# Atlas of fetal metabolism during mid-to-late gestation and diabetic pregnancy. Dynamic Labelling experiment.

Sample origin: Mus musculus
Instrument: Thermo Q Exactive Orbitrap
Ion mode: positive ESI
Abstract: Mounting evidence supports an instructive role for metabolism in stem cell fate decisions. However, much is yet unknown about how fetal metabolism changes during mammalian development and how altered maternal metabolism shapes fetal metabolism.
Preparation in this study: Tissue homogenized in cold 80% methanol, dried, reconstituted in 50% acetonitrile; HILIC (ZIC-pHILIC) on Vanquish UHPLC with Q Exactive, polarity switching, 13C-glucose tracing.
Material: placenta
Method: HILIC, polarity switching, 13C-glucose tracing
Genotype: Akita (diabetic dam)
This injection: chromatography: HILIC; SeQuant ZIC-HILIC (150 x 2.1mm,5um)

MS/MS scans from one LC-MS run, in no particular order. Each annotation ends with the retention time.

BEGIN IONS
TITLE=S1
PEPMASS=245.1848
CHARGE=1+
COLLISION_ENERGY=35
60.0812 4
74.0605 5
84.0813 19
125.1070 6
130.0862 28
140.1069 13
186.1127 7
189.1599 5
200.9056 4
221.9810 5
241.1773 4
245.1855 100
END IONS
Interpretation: Ion formula C12H25N2O3+; adduct and structure open. RT = 5.1 min.
Peak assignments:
  60.0812: C3H10N+
  74.0605: C3H8NO+
  84.0813: C5H10N+
  125.1070: C7H13N2+
  130.0862: C6H12NO2+
  140.1069: C8H14NO+
  186.1127: C9H16NO3+ (C3H9N lost)
  189.1599: C9H21N2O2+ (C3H4O lost)
  245.1855: precursor
Candidates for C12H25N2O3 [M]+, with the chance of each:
  CCC(=O)NC(CCCC[N+](C)(C)C)C(=O)O (in silico): 0.18
  not listed: 0.82

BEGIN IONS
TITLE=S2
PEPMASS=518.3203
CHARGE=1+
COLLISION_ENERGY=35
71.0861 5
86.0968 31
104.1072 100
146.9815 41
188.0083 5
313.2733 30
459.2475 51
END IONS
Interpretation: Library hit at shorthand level: LPC 16:0 | C24H50NO7P | [M+Na]+. RT = 2.0 min.
Peak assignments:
  71.0861: C5H11+
  86.0968: C5H12N+
  104.1072: C5H14NO+
  146.9815: C2H5NaO4P+
  313.2733: C19H37O3+
  459.2475: C21H41NaO7P+ (C3H9N lost)

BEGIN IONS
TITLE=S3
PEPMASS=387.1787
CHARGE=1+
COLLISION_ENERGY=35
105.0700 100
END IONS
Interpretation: Ion formula C22H27O6+; adduct and structure open. RT = 1.9 min.
Peak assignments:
  105.0700: C8H9+

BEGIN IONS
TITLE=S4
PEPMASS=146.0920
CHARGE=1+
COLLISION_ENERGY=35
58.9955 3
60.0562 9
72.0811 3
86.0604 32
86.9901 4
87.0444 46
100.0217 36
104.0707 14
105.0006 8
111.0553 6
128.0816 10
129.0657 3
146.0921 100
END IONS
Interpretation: Ion C5H12N3O2+, likely [M+H]+ of C5H11N3O2; structure open. RT = 7.6 min.
Peak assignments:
  72.0811: C4H10N+ (CH2N2O2 lost)
  86.0604: C4H8NO+ (CH4N2O lost)
  87.0444: C4H7O2+ (CH5N3 lost)
  104.0707: C4H10NO2+ (CH2N2 lost)
  111.0553: C5H7N2O+ (H2O + NH3 lost)
  128.0816: C5H10N3O+ (H2O lost)
  129.0657: C5H9N2O2+ (NH3 lost)
  146.0921: precursor
Candidates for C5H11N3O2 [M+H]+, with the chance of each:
  4-guanidinobutanoic acid, NC(N)=NCCCC(=O)O: 0.30
  4-(hydrazinylmethylideneamino)butanoic acid, NN=CNCCCC(=O)O: 0.30
  not listed: 0.40

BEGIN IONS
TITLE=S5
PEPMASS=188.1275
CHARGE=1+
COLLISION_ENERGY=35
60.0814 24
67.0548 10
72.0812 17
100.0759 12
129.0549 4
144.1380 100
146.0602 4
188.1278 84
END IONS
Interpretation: Ion formula C9H18NO3+; adduct and structure open. RT = 5.3 min.
Peak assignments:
  60.0814: C3H10N+
  67.0548: C5H7+
  72.0812: C4H10N+
  100.0759: C5H10NO+ (C4H8O2 lost)
  129.0549: C6H9O3+ (C3H9N lost)
  144.1380: C8H18NO+ (CO2 lost)
  188.1278: precursor

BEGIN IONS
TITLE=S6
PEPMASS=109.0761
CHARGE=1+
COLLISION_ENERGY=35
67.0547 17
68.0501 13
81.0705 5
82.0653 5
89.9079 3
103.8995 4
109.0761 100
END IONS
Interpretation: Ion formula C6H9N2+; adduct and structure open. RT = 10.8 min.
Peak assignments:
  67.0547: C5H7+ (CH2N2 lost)
  68.0501: C4H6N+ (C2H3N lost)
  82.0653: C5H8N+ (HCN lost)
  109.0761: precursor

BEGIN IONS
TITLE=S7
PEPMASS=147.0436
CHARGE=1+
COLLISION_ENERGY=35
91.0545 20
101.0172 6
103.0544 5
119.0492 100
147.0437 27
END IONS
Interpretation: Ion formula C9H7O2+; adduct and structure open. RT = 5.6 min.
Peak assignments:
  91.0545: C7H7+ (C2O2 lost)
  103.0544: C8H7+ (CO2 lost)
  119.0492: C8H7O+ (CO lost)
  147.0437: precursor

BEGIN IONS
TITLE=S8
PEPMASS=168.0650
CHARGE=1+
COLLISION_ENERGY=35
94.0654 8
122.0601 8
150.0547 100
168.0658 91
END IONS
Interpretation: Ion C8H10NO3+, likely [M+H]+ of C8H9NO3; structure open. RT = 2.8 min.
Peak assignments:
  94.0654: C6H8N+ (C2H2O3 lost)
  122.0601: C7H8NO+ (CH2O2 lost)
  150.0547: C8H8NO2+ (H2O lost)
  168.0658: precursor
Candidates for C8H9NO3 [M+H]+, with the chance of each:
  Pyridoxal, Cc1ncc(CO)c(C=O)c1O: 0.15
  not listed: 0.85

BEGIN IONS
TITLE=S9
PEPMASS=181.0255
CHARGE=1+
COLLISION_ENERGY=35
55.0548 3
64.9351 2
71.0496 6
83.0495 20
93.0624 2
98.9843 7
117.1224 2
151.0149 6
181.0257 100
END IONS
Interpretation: Ion formula C5H10O5P+; adduct and structure open. RT = 2.3 min.
Peak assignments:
  55.0548: C4H7+
  71.0496: C4H7O+
  83.0495: C5H7O+ (H3PO4 lost)
  98.9843: H4O4P+ (C5H6O lost)
  151.0149: C4H8O4P+ (CH2O lost)
  181.0257: precursor
Candidates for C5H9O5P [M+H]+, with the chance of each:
  O=P12OCC(CO)(CO1)CO2: 0.31
  O=P1(O)OCC2(COC2)CO1 (in silico): 0.06
  not listed: 0.63

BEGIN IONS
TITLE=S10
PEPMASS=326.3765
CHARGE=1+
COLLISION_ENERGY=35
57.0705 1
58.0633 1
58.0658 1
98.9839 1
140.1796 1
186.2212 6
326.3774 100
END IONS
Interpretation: [M]+ of C22H48N: Didecyl-dimethylammonium, CCCCCCCCCC[N+](C)(C)CCCCCCCCCC, or an isomer much like it. RT = 3.2 min.
Peak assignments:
  57.0705: C4H9+
  58.0658: C3H8N+
  186.2212: C12H28N+
  326.3774: precursor
Candidates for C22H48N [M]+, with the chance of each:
  Didecyl-dimethylammonium, CCCCCCCCCC[N+](C)(C)CCCCCCCCCC: 0.92
  not listed: 0.08

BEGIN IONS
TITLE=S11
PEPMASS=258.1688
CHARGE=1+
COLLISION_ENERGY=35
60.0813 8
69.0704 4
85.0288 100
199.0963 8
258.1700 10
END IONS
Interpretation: Level 3: CAR 6:1 | C13H23NO4 | [M+H]+. RT = 2.8 min.
Peak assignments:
  60.0813: C3H10N+
  69.0704: C5H9+
  85.0288: C4H5O2+
  199.0963: C10H15O4+ (C3H9N lost)
  258.1700: precursor

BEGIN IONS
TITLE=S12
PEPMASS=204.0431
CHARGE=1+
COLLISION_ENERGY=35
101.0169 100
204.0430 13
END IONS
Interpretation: Ion C6H10N3O3S+, likely [M+H]+ of C6H9N3O3S; structure open. Class: Carboxylic acids and derivatives. RT = 3.6 min.
Peak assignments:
  101.0169: C3H5N2S+
  204.0430: precursor
Candidates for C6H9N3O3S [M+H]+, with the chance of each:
  NC1=NC(C(=O)NCC(=O)O)CS1 (in silico): 0.14
  not listed: 0.86

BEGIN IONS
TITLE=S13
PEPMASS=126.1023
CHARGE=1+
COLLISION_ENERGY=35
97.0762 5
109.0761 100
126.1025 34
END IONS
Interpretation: Ion C6H12N3+, likely [M+H]+ of C6H11N3; structure open. Class: Organonitrogen compounds. RT = 10.8 min.
Peak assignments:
  97.0762: C5H9N2+ (CH3N lost)
  109.0761: C6H9N2+ (NH3 lost)
  126.1025: precursor

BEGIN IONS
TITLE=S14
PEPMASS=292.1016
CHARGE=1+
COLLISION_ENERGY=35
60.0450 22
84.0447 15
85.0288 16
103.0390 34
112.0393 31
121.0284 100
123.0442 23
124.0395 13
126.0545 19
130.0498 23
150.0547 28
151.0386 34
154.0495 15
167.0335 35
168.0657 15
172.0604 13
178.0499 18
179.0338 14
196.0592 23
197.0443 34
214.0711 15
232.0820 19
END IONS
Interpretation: [M+H-H2O]+ of N-acetylneuraminate (C11H19NO9); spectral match. CC(=O)NC1C(O)CC(O)(C(=O)O)OC1C(O)C(O)CO. RT = 6.2 min.
Peak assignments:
  60.0450: C2H6NO+
  84.0447: C4H6NO+
  85.0288: C4H5O2+
  103.0390: C4H7O3+
  112.0393: C5H6NO2+
  121.0284: C7H5O2+
  123.0442: C7H7O2+
  124.0395: C6H6NO2+
  126.0545: C6H8NO2+
  130.0498: C5H8NO3+
  150.0547: C8H8NO2+
  151.0386: C8H7O3+
  154.0495: C7H8NO3+
  167.0335: C8H7O4+
  168.0657: C8H10NO3+
  172.0604: C7H10NO4+
  178.0499: C9H8NO3+
  179.0338: C9H7O4+
  197.0443: C9H9O5+ (C2H9NO3 lost)
  214.0711: C9H12NO5+ (C2H6O3 lost)
  232.0820: C9H14NO6+ (C2H4O2 lost)
